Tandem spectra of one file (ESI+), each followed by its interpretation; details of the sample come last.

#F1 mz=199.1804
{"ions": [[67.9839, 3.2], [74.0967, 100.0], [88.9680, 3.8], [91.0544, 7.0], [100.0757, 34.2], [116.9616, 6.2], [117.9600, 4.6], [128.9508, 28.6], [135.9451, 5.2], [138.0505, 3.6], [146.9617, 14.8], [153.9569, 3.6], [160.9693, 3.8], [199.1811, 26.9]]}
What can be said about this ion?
Likely formula C11H22N2O ([M+H]+, ion C11H23N2O+). Class: Organic carbonic acids and derivatives. (p = 0.97). tR 160 s.
Ranked candidates for C11H22N2O [M+H]+: 3-cyclohexyl-1,1-diethylurea, CCN(CC)C(=O)NC1CCCCC1, p=18% | not listed, p=82%
Peaks: m/z 74.0967 C4H12N+ | m/z 91.0544 C7H7+ | m/z 100.0757 C5H10NO+ (C6H13N lost) | m/z 199.1811 precursor

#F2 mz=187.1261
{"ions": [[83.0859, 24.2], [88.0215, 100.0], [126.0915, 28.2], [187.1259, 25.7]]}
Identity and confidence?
Likely formula C9H18N2S ([M+H]+, ion C9H19N2S+). (p = 0.90). tR 163 s.
Ranked candidates for C9H18N2S [M+H]+: 3-cyclohexyl-1,1-dimethylthiourea, CN(C)C(=S)NC1CCCCC1, p=8% | 3-butyl-2,3,6,7-tetrahydro-1,4-thiazepin-5-amine, CCCCC1CSCCC(N)=N1, p=6% | CSCC(N)=NC1CCCCC1 (in silico), p=4% | not listed, p=82%
Peaks: m/z 83.0859 C6H11+ | m/z 88.0215 C3H6NS+ (C6H13N lost) | m/z 187.1259 precursor

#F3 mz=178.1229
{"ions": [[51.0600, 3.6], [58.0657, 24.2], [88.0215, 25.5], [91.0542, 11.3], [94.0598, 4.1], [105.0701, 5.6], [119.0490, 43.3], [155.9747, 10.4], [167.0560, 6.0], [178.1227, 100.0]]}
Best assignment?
Composition C11H16NO+; not identified further. (p = 1.00). tR 175 s.
Ranked candidates for C11H16NO [M]+: trimethyl(phenacyl)azanium, C[N+](C)(C)CC(=O)c1ccccc1, p=23% | (3-formylphenyl)methyl-trimethylazanium, C[N+](C)(C)Cc1cccc(C=O)c1, p=18% | (2-formylphenyl)methyl-trimethylazanium, C[N+](C)(C)Cc1ccccc1C=O, p=17% | (4-formylphenyl)methyl-trimethylazanium, C[N+](C)(C)Cc1ccc(C=O)cc1, p=4% | not listed, p=38%
Peaks: m/z 58.0657 C3H8N+ | m/z 91.0542 C7H7+ (C4H9NO lost) | m/z 105.0701 C8H9+ (C3H7NO lost) | m/z 119.0490 C8H7O+ (C3H9N lost) | m/z 178.1227 precursor

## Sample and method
Source: Rattus norvegicus
Instrument: Q Exactive
Preparation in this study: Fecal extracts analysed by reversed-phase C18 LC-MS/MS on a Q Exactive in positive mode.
Setting: chronic disruption of rhythms
Material: feces
Treatment: prebiotic diet
Title: ONR Primary - Rat - fecal
